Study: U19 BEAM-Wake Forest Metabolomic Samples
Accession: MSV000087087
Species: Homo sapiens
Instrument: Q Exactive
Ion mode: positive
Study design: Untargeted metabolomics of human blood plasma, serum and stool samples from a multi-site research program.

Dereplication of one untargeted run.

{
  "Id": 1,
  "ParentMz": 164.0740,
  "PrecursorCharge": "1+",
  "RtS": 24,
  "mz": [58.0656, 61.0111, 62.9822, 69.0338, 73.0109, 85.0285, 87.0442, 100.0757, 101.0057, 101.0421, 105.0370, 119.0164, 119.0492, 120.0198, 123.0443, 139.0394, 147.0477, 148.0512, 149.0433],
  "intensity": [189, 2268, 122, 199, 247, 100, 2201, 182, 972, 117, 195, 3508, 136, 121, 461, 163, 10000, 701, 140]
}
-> The ion is C6H14NO2S+.
Fragment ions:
- 147.0477 C6H11O2S+ loss of NH3
- 119.0164 C4H7O2S+ loss of C2H7N
- 101.0057 C4H5OS+ loss of C2H9NO
- 87.0442 C4H7O2+ loss of C2H7NS
- 61.0111 C2H5S+

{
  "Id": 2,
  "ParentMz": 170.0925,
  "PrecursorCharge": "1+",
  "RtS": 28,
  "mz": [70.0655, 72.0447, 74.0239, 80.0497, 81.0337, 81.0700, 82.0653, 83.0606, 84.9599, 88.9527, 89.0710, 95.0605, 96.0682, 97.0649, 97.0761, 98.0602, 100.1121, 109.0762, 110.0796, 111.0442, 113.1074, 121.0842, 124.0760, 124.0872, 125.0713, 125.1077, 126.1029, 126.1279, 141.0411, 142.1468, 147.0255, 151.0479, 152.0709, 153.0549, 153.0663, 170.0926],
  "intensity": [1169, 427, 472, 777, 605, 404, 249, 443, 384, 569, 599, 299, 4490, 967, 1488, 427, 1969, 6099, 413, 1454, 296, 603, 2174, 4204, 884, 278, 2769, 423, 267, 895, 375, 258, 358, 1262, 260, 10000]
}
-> C7H12N3O2+; most likely C7H11N3O2 as [M+H]+. No structure assigned.
Fragment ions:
- 170.0926 precursor
- 153.0663 C7H9N2O2+ loss of NH3
- 126.1029 C6H12N3+ loss of CO2
- 125.0713 C6H9N2O+ loss of CH3NO
- 124.0872 C6H10N3+ loss of CH2O2
- 111.0442 C6H7O2+ loss of CH5N3
- 109.0762 C6H9N2+ loss of CH3NO2
- 98.0602 C5H8NO+ loss of C2H4N2O
- 97.0761 C5H9N2+ loss of C2H3NO2
- 97.0649 C6H9O+ loss of CH3N3O
- 95.0605 C5H7N2+ loss of C2H5NO2
- 89.0710 C3H9N2O+ loss of C4H3NO
- 83.0606 C4H7N2+ loss of C3H5NO2
- 82.0653 C5H8N+ loss of C2H4N2O2
- 81.0700 C6H9+ loss of CH3N3O2
- 81.0337 C5H5O+ loss of C2H7N3O
- 80.0497 C5H6N+ loss of C2H6N2O2
- 74.0239 C2H4NO2+ loss of C5H8N2
- 72.0447 C3H6NO+ loss of C4H6N2O
- 70.0655 C4H8N+
Candidates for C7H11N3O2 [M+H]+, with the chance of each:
- 3-methylhistidine, Cn1cncc1CC(N)C(=O)O, p=0.30
- 1-Methyl-L-histidine, Cn1cnc(CC(N)C(=O)O)c1, p=0.28
- something else, p=0.42

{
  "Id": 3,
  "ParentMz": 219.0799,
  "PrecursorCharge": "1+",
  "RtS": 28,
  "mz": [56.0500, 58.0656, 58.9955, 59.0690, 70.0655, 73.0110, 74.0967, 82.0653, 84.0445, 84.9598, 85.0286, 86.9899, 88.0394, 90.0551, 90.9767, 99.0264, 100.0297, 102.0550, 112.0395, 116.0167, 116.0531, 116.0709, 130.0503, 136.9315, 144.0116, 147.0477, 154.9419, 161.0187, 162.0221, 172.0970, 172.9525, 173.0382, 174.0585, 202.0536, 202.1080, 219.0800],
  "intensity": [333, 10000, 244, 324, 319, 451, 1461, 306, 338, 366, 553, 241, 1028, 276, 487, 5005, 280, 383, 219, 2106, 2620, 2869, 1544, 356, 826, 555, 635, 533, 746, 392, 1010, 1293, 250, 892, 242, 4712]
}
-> C8H15N2O3S+; most likely C8H14N2O3S as [M+H]+. No structure assigned. Class: Carboxylic acids and derivatives.
Fragment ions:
- 219.0800 precursor
- 202.0536 C8H12NO3S+ loss of NH3
- 173.0382 C6H9N2O2S+ loss of C2H6O
- 162.0221 C5H8NO3S+ loss of C3H7N
- 147.0477 C6H11O2S+ loss of C2H4N2O
- 144.0116 C5H6NO2S+ loss of C3H9NO
- 130.0503 C5H8NO3+ loss of C3H7NS
- 116.0709 C5H10NO2+
- 116.0531 C5H10NS+
- 116.0167 C4H6NOS+
- 99.0264 C5H7S+
- 88.0394 C3H6NO2+
- 85.0286 C4H5O2+
- 74.0967 C4H12N+
- 73.0110 C3H5S+
- 58.0656 C3H8N+
Candidates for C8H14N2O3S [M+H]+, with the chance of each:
- CC1(C)NC(C(=O)NCC(=O)O)CS1 (in silico), p=0.18
- CCC1NC(C(=O)NCC(=O)O)CS1 (in silico), p=0.04
- something else, p=0.78

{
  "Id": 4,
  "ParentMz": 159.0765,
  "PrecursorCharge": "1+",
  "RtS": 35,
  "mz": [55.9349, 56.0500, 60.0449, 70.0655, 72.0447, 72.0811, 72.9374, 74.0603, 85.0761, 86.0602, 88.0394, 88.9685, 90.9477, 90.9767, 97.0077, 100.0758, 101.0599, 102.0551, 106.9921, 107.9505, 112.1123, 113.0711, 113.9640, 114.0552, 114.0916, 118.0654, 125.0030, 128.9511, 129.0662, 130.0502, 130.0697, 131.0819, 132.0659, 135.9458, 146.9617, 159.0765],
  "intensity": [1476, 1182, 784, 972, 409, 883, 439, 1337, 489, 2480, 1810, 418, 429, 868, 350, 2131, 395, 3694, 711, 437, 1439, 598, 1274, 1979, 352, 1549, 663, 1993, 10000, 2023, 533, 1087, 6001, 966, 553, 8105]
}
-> The ion is C6H11N2O3+.
Fragment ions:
- 159.0765 precursor
- 132.0659 C5H10NO3+ loss of HCN
- 131.0819 C5H11N2O2+ loss of CO
- 130.0502 C5H8NO3+ loss of CH3N
- 129.0662 C5H9N2O2+ loss of CH2O
- 114.0552 C5H8NO2+ loss of CH3NO
- 113.0711 C5H9N2O+ loss of CH2O2
- 102.0551 C4H8NO2+ loss of C2H3NO
- 100.0758 C5H10NO+ loss of CHNO2
- 88.0394 C3H6NO2+ loss of C3H5NO
- 86.0602 C4H8NO+ loss of C2H3NO2
- 85.0761 C4H9N2+ loss of C2H2O3
- 74.0603 C3H8NO+ loss of C3H3NO2
- 72.0811 C4H10N+ loss of C2HNO3
- 72.0447 C3H6NO+ loss of C3H5NO2
- 70.0655 C4H8N+ loss of C2H3NO3
- 60.0449 C2H6NO+ loss of C4H5NO2
- 56.0500 C3H6N+

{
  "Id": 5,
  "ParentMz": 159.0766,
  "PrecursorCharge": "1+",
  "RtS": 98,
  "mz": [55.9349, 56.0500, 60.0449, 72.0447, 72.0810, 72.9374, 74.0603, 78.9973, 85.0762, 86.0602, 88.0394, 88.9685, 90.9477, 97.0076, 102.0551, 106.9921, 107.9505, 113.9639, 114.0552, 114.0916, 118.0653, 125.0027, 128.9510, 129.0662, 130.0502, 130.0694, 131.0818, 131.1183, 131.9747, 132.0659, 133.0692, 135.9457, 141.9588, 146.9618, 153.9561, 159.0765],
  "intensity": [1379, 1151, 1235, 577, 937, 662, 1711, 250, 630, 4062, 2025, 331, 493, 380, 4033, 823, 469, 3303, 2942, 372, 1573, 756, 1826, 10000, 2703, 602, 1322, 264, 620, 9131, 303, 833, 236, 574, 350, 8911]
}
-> The ion is C6H11N2O3+.
Fragment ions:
- 159.0765 precursor
- 132.0659 C5H10NO3+ loss of HCN
- 131.0818 C5H11N2O2+ loss of CO
- 130.0502 C5H8NO3+ loss of CH3N
- 129.0662 C5H9N2O2+ loss of CH2O
- 114.0552 C5H8NO2+ loss of CH3NO
- 102.0551 C4H8NO2+ loss of C2H3NO
- 88.0394 C3H6NO2+ loss of C3H5NO
- 86.0602 C4H8NO+ loss of C2H3NO2
- 85.0762 C4H9N2+ loss of C2H2O3
- 74.0603 C3H8NO+ loss of C3H3NO2
- 72.0810 C4H10N+ loss of C2HNO3
- 72.0447 C3H6NO+ loss of C3H5NO2
- 60.0449 C2H6NO+ loss of C4H5NO2
- 56.0500 C3H6N+

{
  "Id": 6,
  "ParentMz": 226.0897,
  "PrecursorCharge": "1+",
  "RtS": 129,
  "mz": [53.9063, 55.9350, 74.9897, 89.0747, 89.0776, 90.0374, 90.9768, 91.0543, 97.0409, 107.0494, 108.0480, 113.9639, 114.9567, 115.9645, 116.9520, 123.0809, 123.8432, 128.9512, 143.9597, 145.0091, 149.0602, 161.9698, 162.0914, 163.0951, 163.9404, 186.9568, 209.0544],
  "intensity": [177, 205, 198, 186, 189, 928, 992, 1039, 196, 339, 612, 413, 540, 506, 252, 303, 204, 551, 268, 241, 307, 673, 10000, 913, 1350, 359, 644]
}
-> C11H16NO2S+; most likely C11H15NO2S as [M+H]+. No structure assigned. Class: Benzene and substituted derivatives.
Fragment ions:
- 162.0914 C10H12NO+ loss of CH4OS
- 113.9639 C3NO2S+
- 108.0480 C3H10NOS+
- 91.0543 C7H7+
- 90.0374 C3H8NS+
Candidates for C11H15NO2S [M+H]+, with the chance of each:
- C[S+]([O-])CCNC(=O)Cc1ccccc1 (in silico), p=0.14
- something else, p=0.86

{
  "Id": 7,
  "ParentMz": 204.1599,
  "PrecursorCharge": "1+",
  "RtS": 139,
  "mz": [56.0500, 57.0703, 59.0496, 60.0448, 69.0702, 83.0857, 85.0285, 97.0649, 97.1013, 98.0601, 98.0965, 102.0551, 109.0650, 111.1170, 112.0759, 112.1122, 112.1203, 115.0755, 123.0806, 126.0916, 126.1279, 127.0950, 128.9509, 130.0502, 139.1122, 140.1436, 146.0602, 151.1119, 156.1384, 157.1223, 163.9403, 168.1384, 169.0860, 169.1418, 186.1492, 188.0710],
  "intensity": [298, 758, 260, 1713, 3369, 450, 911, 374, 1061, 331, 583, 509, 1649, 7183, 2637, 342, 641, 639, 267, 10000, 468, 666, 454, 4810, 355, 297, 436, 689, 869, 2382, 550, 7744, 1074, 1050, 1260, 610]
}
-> The ion is C10H22NO3+.
Fragment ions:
- 186.1492 C10H20NO2+ loss of H2O
- 168.1384 C10H18NO+ loss of 2 H2O
- 157.1223 C9H17O2+ loss of CH5NO
- 156.1384 C9H18NO+ loss of CH4O2
- 151.1119 C10H15O+ loss of 2 H2O + NH3
- 126.1279 C8H16N+ loss of C2H6O3
- 126.0916 C7H12NO+ loss of C3H10O2
- 115.0755 C6H11O2+ loss of C4H11NO
- 112.0759 C6H10NO+ loss of C4H12O2
- 111.1170 C8H15+ loss of C2H7NO3
- 109.0650 C7H9O+ loss of C3H13NO2
- 102.0551 C4H8NO2+
- 98.0965 C6H12N+
- 97.1013 C7H13+
- 85.0285 C4H5O2+
- 83.0857 C6H11+
- 69.0702 C5H9+
- 60.0448 C2H6NO+
- 57.0703 C4H9+

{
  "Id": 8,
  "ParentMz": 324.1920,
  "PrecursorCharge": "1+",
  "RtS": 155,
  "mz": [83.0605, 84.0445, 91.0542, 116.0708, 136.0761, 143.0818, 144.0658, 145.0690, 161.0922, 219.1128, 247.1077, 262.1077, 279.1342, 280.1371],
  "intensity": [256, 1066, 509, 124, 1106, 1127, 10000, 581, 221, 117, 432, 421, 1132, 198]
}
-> Best ion formula, uncertain: C16H26N3O4+. This ion alone may not settle the call.
Fragment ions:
- 279.1342 C14H19N2O4+ loss of C2H7N
- 247.1077 C13H15N2O3+ loss of C3H11NO
- 144.0658 C6H10NO3+
- 143.0818 C6H11N2O2+
- 136.0761 C8H10NO+
- 91.0542 C7H7+
- 84.0445 C4H6NO+

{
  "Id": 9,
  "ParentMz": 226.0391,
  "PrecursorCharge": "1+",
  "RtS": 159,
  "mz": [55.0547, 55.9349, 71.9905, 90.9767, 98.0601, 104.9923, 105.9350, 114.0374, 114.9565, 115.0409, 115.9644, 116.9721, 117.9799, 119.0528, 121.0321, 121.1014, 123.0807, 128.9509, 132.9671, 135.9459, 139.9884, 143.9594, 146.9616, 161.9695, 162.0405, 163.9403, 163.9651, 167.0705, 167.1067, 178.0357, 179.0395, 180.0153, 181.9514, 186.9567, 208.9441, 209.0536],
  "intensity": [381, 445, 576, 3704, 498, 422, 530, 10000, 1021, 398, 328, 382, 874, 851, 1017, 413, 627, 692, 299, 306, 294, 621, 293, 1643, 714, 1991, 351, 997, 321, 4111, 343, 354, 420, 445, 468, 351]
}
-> C7H16NOS3+; most likely C7H15NOS3 as [M+H]+. No structure assigned.
Fragment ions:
- 178.0357 C6H12NOS2+ loss of CH4S
- 162.0405 C6H12NS2+ loss of CH4OS
- 128.9509 CH5OS3+ loss of C6H11N
- 119.0528 C5H11OS+
- 114.0374 C5H8NS+
- 98.0601 C5H8NO+
- 71.9905 C2H2NS+
Candidates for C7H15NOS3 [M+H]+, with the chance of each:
- methyl N-(4-methylsulfinylbutyl)carbamodithioate, CSC(=S)NCCCCS(C)=O, p=0.33
- something else, p=0.67

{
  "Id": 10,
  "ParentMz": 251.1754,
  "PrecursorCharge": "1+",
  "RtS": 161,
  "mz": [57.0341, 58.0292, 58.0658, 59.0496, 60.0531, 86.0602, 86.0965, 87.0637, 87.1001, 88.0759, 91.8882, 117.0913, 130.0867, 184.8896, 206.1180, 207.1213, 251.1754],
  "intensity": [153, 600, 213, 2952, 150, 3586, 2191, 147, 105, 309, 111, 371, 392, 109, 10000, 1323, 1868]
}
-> rivastigmine, CCN(C)C(=O)Oc1cccc(C(C)N(C)C)c1; C14H22N2O2, [M+H]+. No standard was run. Class: Benzene and substituted derivatives.
Fragment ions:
- 251.1754 precursor
- 206.1180 C12H16NO2+ loss of C2H7N
- 86.0965 C5H12N+
- 86.0602 C4H8NO+
- 59.0496 C3H7O+
- 58.0292 C2H4NO+
Candidates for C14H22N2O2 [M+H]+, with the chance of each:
- rivastigmine, CCN(C)C(=O)Oc1cccc(C(C)N(C)C)c1, p=0.96
- something else, p=0.04

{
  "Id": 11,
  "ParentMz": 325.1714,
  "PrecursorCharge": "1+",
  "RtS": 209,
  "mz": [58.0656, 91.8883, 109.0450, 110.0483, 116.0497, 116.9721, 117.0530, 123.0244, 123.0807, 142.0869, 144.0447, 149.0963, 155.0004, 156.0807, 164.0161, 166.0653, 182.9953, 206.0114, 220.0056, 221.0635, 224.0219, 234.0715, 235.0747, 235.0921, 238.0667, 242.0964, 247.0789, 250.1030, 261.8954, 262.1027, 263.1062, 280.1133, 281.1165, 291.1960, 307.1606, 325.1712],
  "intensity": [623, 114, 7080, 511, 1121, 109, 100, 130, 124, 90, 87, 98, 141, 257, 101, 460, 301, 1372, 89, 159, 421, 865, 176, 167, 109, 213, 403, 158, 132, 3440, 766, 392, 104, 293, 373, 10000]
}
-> Putatively Citalopram (C20H21FN2O, [M+H]+): CN(C)CCCC1(c2ccc(F)cc2)OCc2cc(C#N)ccc21.
Fragment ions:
- 325.1712 precursor
- 307.1606 C20H20FN2+ loss of H2O
- 280.1133 C18H15FNO+ loss of C2H7N
- 262.1027 C18H13FN+ loss of C2H9NO
- 250.1030 C17H13FN+ loss of C3H9NO
- 238.0667 C15H9FNO+ loss of C5H13N
- 235.0921 C17H12F+ loss of C3H10N2O
- 166.0653 C12H8N+
- 156.0807 C11H10N+
- 144.0447 C9H6NO+
- 123.0244 C7H4FO+
- 116.0497 C8H6N+
- 109.0450 C7H6F+ fluorobenzyl
- 58.0656 C3H8N+ dimethyliminium

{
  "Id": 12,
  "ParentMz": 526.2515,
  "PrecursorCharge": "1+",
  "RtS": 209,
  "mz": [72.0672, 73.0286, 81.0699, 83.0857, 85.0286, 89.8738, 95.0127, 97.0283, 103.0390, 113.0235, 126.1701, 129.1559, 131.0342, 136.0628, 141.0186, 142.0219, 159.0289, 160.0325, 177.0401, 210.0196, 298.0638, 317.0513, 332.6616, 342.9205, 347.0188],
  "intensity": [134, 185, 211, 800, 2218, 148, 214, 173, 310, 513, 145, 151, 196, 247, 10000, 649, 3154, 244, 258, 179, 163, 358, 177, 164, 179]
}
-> C22H40NO13+; most likely C22H36O13 as [M+NH4]+. No structure assigned.
Fragment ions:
- 159.0289 C6H7O5+
- 141.0186 C6H5O4+
- 113.0235 C5H5O3+
- 85.0286 C4H5O2+
- 83.0857 C6H11+

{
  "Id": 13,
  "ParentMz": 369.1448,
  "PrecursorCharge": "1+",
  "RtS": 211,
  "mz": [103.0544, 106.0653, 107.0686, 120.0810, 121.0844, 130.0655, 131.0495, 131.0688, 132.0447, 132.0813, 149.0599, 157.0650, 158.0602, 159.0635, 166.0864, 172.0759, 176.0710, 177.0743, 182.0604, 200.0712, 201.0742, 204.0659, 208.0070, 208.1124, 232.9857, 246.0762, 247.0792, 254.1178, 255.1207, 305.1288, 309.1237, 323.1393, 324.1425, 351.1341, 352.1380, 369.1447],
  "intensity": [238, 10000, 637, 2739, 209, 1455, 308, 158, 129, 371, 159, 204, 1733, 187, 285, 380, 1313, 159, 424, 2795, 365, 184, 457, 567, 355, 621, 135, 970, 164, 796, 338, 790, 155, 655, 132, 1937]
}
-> C20H21N2O5+; most likely C20H20N2O5 as [M+H]+. No structure assigned.
Fragment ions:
- 369.1447 precursor
- 351.1341 C20H19N2O4+ loss of H2O
- 323.1393 C19H19N2O3+ loss of CH2O2
- 305.1288 C19H17N2O2+ loss of CH2O2 + H2O
- 254.1178 C16H16NO2+
- 246.0762 C13H12NO4+
- 208.1124 C15H14N+
- 200.0712 C12H10NO2+
- 182.0604 C12H8NO+
- 176.0710 C10H10NO2+
- 158.0602 C10H8NO+
- 130.0655 C9H8N+
- 120.0810 C8H10N+
- 106.0653 C7H8N+
Candidates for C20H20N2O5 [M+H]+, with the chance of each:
- O=C(O)CC(N=Cc1ccccc1)C(=O)NC(Cc1ccccc1)C(=O)O (in silico), p=0.13
- O=C(O)CC1NC(c2ccccc2)N(C(Cc2ccccc2)C(=O)O)C1=O (in silico), p=0.05
- something else, p=0.82

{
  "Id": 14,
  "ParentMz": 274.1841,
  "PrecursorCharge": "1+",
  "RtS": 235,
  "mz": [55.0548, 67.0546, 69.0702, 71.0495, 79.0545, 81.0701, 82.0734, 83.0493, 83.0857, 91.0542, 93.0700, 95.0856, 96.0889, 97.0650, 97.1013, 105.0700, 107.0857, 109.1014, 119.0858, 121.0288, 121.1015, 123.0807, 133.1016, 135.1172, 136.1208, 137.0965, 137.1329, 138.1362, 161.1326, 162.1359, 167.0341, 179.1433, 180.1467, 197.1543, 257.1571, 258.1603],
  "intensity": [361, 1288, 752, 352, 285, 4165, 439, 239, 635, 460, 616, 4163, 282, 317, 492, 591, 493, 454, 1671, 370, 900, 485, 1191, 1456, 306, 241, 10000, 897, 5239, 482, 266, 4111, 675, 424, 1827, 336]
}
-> The ion is C14H28NO2S+.
Fragment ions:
- 257.1571 C14H25O2S+ loss of NH3
- 197.1543 C12H21O2+ loss of C2H7NS
- 179.1433 C12H19O+ loss of C2H9NOS
- 161.1326 C12H17+
- 137.1329 C10H17+
- 135.1172 C10H15+
- 133.1016 C10H13+
- 123.0807 C8H11O+
- 121.1015 C9H13+
- 119.0858 C9H11+
- 109.1014 C8H13+
- 107.0857 C8H11+
- 105.0700 C8H9+
- 97.1013 C7H13+
- 95.0856 C7H11+
- 93.0700 C7H9+
- 91.0542 C7H7+
- 83.0857 C6H11+
- 81.0701 C6H9+
- 69.0702 C5H9+
- 67.0546 C5H7+

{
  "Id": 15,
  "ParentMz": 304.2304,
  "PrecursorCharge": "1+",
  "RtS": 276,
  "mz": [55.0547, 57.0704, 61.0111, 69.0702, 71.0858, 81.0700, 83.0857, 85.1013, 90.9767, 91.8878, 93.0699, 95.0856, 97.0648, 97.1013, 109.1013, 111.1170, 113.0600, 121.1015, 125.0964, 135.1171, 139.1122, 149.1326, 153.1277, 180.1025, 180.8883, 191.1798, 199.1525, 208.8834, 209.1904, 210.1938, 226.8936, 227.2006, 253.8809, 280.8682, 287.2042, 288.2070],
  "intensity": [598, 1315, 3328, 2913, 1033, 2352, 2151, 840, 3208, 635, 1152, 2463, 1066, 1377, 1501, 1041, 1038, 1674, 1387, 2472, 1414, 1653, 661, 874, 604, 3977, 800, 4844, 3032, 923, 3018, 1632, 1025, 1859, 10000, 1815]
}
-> The ion is C16H34NO2S+.
Fragment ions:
- 287.2042 C16H31O2S+ loss of NH3
- 227.2006 C14H27O2+ loss of C2H7NS
- 209.1904 C14H25O+ loss of C2H9NOS
- 199.1525 C12H23S+
- 191.1798 C14H23+
- 153.1277 C10H17O+
- 149.1326 C11H17+
- 139.1122 C9H15O+
- 135.1171 C10H15+
- 125.0964 C8H13O+
- 121.1015 C9H13+
- 113.0600 C6H9O2+
- 111.1170 C8H15+
- 109.1013 C8H13+
- 97.1013 C7H13+
- 97.0648 C6H9O+
- 95.0856 C7H11+
- 93.0699 C7H9+
- 85.1013 C6H13+
- 83.0857 C6H11+
- 81.0700 C6H9+
- 71.0858 C5H11+
- 69.0702 C5H9+
- 61.0111 C2H5S+
- 57.0704 C4H9+
- 55.0547 C4H7+

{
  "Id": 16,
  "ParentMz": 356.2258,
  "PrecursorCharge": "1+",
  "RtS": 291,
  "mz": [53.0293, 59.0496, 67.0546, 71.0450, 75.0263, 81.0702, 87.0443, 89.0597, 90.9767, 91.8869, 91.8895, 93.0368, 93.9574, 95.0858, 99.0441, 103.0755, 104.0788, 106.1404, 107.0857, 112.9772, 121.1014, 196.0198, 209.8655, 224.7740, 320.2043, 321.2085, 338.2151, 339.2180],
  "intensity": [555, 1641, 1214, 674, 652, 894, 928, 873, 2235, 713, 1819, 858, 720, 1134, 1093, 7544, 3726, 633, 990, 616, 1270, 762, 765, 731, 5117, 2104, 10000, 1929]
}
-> Formula only (level 4): C19H33NO3S, [M+H]+.
Fragment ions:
- 338.2151 C19H32NO2S+ loss of H2O
- 320.2043 C19H30NOS+ loss of 2 H2O
- 121.1014 C9H13+
- 107.0857 C8H11+
- 103.0755 C5H11O2+
- 99.0441 C5H7O2+
- 95.0858 C7H11+
- 93.0368 C3H9OS+
- 87.0443 C4H7O2+
- 81.0702 C6H9+
- 75.0263 C3H7S+
- 67.0546 C5H7+
- 59.0496 C3H7O+

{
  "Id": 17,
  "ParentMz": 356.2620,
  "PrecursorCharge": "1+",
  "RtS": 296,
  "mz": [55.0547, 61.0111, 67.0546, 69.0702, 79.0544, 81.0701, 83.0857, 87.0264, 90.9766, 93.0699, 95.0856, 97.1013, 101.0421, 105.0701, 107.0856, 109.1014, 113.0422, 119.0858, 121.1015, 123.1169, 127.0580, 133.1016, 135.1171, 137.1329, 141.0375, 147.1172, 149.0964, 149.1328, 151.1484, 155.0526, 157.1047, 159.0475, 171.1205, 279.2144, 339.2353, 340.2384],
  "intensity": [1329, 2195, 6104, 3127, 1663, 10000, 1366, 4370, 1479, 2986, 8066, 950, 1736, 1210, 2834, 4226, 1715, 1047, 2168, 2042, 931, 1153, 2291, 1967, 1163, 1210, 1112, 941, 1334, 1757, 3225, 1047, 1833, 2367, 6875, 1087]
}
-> Level 4: C20H38NO2S+.
Fragment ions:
- 339.2353 C20H35O2S+ loss of NH3
- 279.2144 C18H31S+ loss of C2H7NO2
- 171.1205 C10H19S+
- 159.0475 C7H11O2S+
- 157.1047 C9H17S+
- 155.0526 C8H11OS+
- 151.1484 C11H19+
- 149.1328 C11H17+
- 149.0964 C10H13O+
- 147.1172 C11H15+
- 141.0375 C7H9OS+
- 137.1329 C10H17+
- 135.1171 C10H15+
- 133.1016 C10H13+
- 127.0580 C7H11S+
- 123.1169 C9H15+
- 121.1015 C9H13+
- 119.0858 C9H11+
- 113.0422 C6H9S+
- 109.1014 C8H13+
- 107.0856 C8H11+
- 105.0701 C8H9+
- 101.0421 C5H9S+
- 97.1013 C7H13+
- 95.0856 C7H11+
- 93.0699 C7H9+
- 87.0264 C4H7S+
- 83.0857 C6H11+
- 81.0701 C6H9+
- 79.0544 C6H7+
- 69.0702 C5H9+
- 67.0546 C5H7+
- 61.0111 C2H5S+
- 55.0547 C4H7+

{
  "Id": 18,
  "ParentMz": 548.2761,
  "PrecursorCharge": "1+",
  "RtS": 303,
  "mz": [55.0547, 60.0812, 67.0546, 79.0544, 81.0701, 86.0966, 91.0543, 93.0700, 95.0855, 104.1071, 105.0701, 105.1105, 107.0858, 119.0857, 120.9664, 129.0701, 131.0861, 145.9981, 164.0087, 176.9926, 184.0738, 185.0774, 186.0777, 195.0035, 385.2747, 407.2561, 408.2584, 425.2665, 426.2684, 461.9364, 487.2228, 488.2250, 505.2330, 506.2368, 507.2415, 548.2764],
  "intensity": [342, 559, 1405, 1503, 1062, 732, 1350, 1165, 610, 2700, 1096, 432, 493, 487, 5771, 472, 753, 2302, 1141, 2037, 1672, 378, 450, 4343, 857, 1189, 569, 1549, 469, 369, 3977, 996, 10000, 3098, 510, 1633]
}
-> The ion is C27H44NNaO7P+. Class: Glycerophospholipids.
Fragment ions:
- 548.2764 precursor
- 505.2330 C25H39NaO7P+ loss of C2H5N
- 487.2228 C25H37NaO6P+ loss of C2H7NO
- 407.2561 C25H36NaO3+
- 385.2747 C25H37O3+
- 195.0035 C3H9NaO6P+
- 176.9926 C3H7NaO5P+
- 164.0087 C2H8NNaO4P+
- 145.9981 C2H6NNaO3P+
- 131.0861 C10H11+
- 129.0701 C10H9+
- 119.0857 C9H11+
- 107.0858 C8H11+
- 105.0701 C8H9+
- 104.1071 C5H14NO+
- 95.0855 C7H11+
- 93.0700 C7H9+
- 91.0543 C7H7+
- 86.0966 C5H12N+
- 81.0701 C6H9+
- 79.0544 C6H7+
- 67.0546 C5H7+
- 60.0812 C3H10N+
